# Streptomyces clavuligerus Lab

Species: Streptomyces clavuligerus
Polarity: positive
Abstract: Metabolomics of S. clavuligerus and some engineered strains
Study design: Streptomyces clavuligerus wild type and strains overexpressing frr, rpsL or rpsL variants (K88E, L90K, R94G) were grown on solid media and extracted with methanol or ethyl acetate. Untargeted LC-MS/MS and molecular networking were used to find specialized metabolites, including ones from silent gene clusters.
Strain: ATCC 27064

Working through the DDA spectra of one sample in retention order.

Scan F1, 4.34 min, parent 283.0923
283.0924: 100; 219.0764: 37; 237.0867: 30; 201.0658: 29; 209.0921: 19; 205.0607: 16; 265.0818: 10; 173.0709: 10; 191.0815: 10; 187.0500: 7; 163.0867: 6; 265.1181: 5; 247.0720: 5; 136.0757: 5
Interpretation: Ion C12H15N2O6+, likely [M+H]+ of C12H14N2O6; structure open.
Fragment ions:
- m/z 136.0757 C8H10NO+ (C4H5NO5 lost)
- m/z 163.0867 C9H11N2O+ (C3H4O5 lost)
- m/z 173.0709 C10H9N2O+ (C2H6O5 lost)
- m/z 187.0500 C10H7N2O2+ (C2H8O4 lost)
- m/z 191.0815 C10H11N2O2+ (C2H4O4 lost)
- m/z 201.0658 C11H9N2O2+ (CH6O4 lost)
- m/z 205.0607 C10H9N2O3+ (C2H6O3 lost)
- m/z 209.0921 C10H13N2O3+ (C2H2O3 lost)
- m/z 219.0764 C11H11N2O3+ (CH2O2 + H2O lost)
- m/z 237.0867 C11H13N2O4+ (CH2O2 lost)
- m/z 247.0720 C12H11N2O4+ (2 H2O lost)
- m/z 265.0818 C12H13N2O5+ (H2O lost)
- m/z 283.0924 C12H15N2O6+ precursor

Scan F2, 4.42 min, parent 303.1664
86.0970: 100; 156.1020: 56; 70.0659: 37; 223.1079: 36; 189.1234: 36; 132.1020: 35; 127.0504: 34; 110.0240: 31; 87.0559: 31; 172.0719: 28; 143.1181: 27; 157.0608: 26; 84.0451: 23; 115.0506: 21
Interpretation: Ion C12H23N4O5+, likely [M+H]+ of C12H22N4O5; structure open.
Fragment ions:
- m/z 70.0659 C4H8N+
- m/z 84.0451 C4H6NO+
- m/z 86.0970 C5H12N+
- m/z 87.0559 C3H7N2O+
- m/z 110.0240 C5H4NO2+ (C7H19N3O3 lost)
- m/z 115.0506 C4H7N2O2+ (C8H16N2O3 lost)
- m/z 127.0504 C5H7N2O2+ (C7H16N2O3 lost)
- m/z 132.1020 C6H14NO2+ (C6H9N3O3 lost)
- m/z 143.1181 C7H15N2O+ (C5H8N2O4 lost)
- m/z 156.1020 C8H14NO2+ (C4H9N3O3 lost)
- m/z 157.0608 C6H9N2O3+ (C6H14N2O2 lost)
- m/z 172.0719 C6H10N3O3+ (C6H13NO2 lost)
- m/z 189.1234 C8H17N2O3+ (C4H6N2O2 lost)
- m/z 223.1079 C11H15N2O3+ (CH8N2O2 lost)
Chance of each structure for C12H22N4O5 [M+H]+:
- 0.11 Asn-Gly-Ile, CCC(C)C(NC(=O)CNC(=O)C(N)CC(N)=O)C(=O)O
- 0.06 Asn-Gly-Leu, CC(C)CC(NC(=O)CNC(=O)C(N)CC(N)=O)C(=O)O
- 0.83 something else

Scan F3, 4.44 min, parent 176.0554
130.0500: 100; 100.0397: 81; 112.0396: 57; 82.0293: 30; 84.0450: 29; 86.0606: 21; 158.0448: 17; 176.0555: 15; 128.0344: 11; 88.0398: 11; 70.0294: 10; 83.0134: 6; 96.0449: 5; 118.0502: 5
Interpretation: The ion is C6H10NO5+.
Fragment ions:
- m/z 70.0294 C3H4NO+ (C3H6O4 lost)
- m/z 82.0293 C4H4NO+ (C2H6O4 lost)
- m/z 83.0134 C4H3O2+ (C2H7NO3 lost)
- m/z 84.0450 C4H6NO+ (C2H4O4 lost)
- m/z 86.0606 C4H8NO+ (C2H2O4 lost)
- m/z 88.0398 C3H6NO2+ (C3H4O3 lost)
- m/z 96.0449 C5H6NO+ (CH4O4 lost)
- m/z 100.0397 C4H6NO2+ (C2H4O3 lost)
- m/z 112.0396 C5H6NO2+ (CH2O2 + H2O lost)
- m/z 118.0502 C4H8NO3+ (C2H2O2 lost)
- m/z 128.0344 C5H6NO3+ (CH4O2 lost)
- m/z 130.0500 C5H8NO3+ (CH2O2 lost)
- m/z 158.0448 C6H8NO4+ (H2O lost)
- m/z 176.0555 C6H10NO5+ precursor

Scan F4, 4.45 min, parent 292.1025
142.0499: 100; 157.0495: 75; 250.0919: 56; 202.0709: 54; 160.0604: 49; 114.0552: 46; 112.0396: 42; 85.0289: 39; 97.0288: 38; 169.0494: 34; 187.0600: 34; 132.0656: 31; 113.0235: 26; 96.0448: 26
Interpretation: The ion is C11H18NO8+.
Fragment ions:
- m/z 85.0289 C4H5O2+
- m/z 96.0448 C5H6NO+ (C6H12O7 lost)
- m/z 97.0288 C5H5O2+ (C6H13NO6 lost)
- m/z 112.0396 C5H6NO2+ (C6H12O6 lost)
- m/z 113.0235 C5H5O3+ (C6H13NO5 lost)
- m/z 114.0552 C5H8NO2+ (C6H10O6 lost)
- m/z 132.0656 C5H10NO3+ (C6H8O5 lost)
- m/z 142.0499 C6H8NO3+ (C5H10O5 lost)
- m/z 157.0495 C7H9O4+ (C4H9NO4 lost)
- m/z 160.0604 C6H10NO4+ (C5H8O4 lost)
- m/z 169.0494 C8H9O4+ (C3H9NO4 lost)
- m/z 187.0600 C8H11O5+ (C3H7NO3 lost)
- m/z 202.0709 C8H12NO5+ (C3H6O3 lost)
- m/z 250.0919 C9H16NO7+ (C2H2O lost)

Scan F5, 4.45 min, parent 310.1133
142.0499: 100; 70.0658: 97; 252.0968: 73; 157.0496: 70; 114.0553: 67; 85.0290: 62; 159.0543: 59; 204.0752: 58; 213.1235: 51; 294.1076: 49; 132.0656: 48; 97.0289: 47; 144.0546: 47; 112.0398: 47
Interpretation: The ion is C11H20NO9+. Another ion of the same compound would help confirm this.
Fragment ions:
- m/z 70.0658 C4H8N+
- m/z 85.0290 C4H5O2+
- m/z 97.0289 C5H5O2+
- m/z 112.0398 C5H6NO2+ (C6H14O7 lost)
- m/z 114.0553 C5H8NO2+ (C6H12O7 lost)
- m/z 132.0656 C5H10NO3+ (C6H10O6 lost)
- m/z 142.0499 C6H8NO3+ (C5H12O6 lost)
- m/z 157.0496 C7H9O4+ (C4H11NO5 lost)

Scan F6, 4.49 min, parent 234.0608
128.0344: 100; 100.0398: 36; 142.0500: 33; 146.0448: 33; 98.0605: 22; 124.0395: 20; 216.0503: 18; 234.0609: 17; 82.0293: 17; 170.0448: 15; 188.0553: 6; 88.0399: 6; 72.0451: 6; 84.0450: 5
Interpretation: Ion C8H12NO7+, likely [M+H]+ of C8H11NO7; structure open. Likely class: Carboxylic acids and derivatives.
Fragment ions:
- m/z 72.0451 C3H6NO+ (C5H6O6 lost)
- m/z 82.0293 C4H4NO+ (C4H8O6 lost)
- m/z 84.0450 C4H6NO+ (C4H6O6 lost)
- m/z 88.0399 C3H6NO2+ (C5H6O5 lost)
- m/z 98.0605 C5H8NO+ (C3H4O6 lost)
- m/z 100.0398 C4H6NO2+ (C4H6O5 lost)
- m/z 124.0395 C6H6NO2+ (C2H6O5 lost)
- m/z 128.0344 C5H6NO3+ (C3H6O4 lost)
- m/z 142.0500 C6H8NO3+ (C2H4O4 lost)
- m/z 146.0448 C5H8NO4+ (C3H4O3 lost)
- m/z 170.0448 C7H8NO4+ (CH2O2 + H2O lost)
- m/z 188.0553 C7H10NO5+ (CH2O2 lost)
- m/z 216.0503 C8H10NO6+ (H2O lost)
- m/z 234.0609 C8H12NO7+ precursor

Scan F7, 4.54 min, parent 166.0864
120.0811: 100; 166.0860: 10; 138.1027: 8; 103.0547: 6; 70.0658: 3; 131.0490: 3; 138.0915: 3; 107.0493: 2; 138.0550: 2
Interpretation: C9H11NO2, seen as [M+H]+. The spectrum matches Phenylalanine, NC(Cc1ccccc1)C(=O)O (MSI level 2). Compound class: Carboxylic acids and derivatives.
Fragment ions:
- m/z 103.0547 C8H7+ (CH5NO2 lost)
- m/z 107.0493 C7H7O+ (C2H5NO lost)
- m/z 120.0811 C8H10N+ (CH2O2 lost)
- m/z 131.0490 C9H7O+ (H2O + NH3 lost)
- m/z 166.0860 C9H12NO2+ precursor

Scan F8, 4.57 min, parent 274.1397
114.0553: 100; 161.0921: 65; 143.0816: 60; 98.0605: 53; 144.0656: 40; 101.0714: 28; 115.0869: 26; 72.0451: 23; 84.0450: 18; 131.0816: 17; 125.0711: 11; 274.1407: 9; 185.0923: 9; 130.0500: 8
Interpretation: Ion C11H20N3O5+, likely [M+H]+ of C11H19N3O5; structure open.
Fragment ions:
- m/z 72.0451 C3H6NO+
- m/z 84.0450 C4H6NO+ (C7H14N2O4 lost)
- m/z 98.0605 C5H8NO+ (C6H12N2O4 lost)
- m/z 101.0714 C4H9N2O+ (C7H11NO4 lost)
- m/z 114.0553 C5H8NO2+ (C6H12N2O3 lost)
- m/z 115.0869 C5H11N2O+ (C6H9NO4 lost)
- m/z 125.0711 C6H9N2O+ (C5H11NO4 lost)
- m/z 130.0500 C5H8NO3+ (C6H12N2O2 lost)
- m/z 131.0816 C5H11N2O2+ (C6H9NO3 lost)
- m/z 143.0816 C6H11N2O2+ (C5H9NO3 lost)
- m/z 144.0656 C6H10NO3+ (C5H10N2O2 lost)
- m/z 161.0921 C6H13N2O3+ (C5H7NO2 lost)
- m/z 185.0923 C8H13N2O3+ (C3H7NO2 lost)
- m/z 274.1407 C11H20N3O5+ precursor
Chance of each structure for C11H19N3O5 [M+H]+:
- 0.13 CNC(=O)CCC(NC(=O)CCNC(C)=O)C(=O)O (in silico)
- 0.12 CC(=O)NC(C)C(=O)NC(C)C(=O)NC(C)C(=O)O
- 0.75 something else
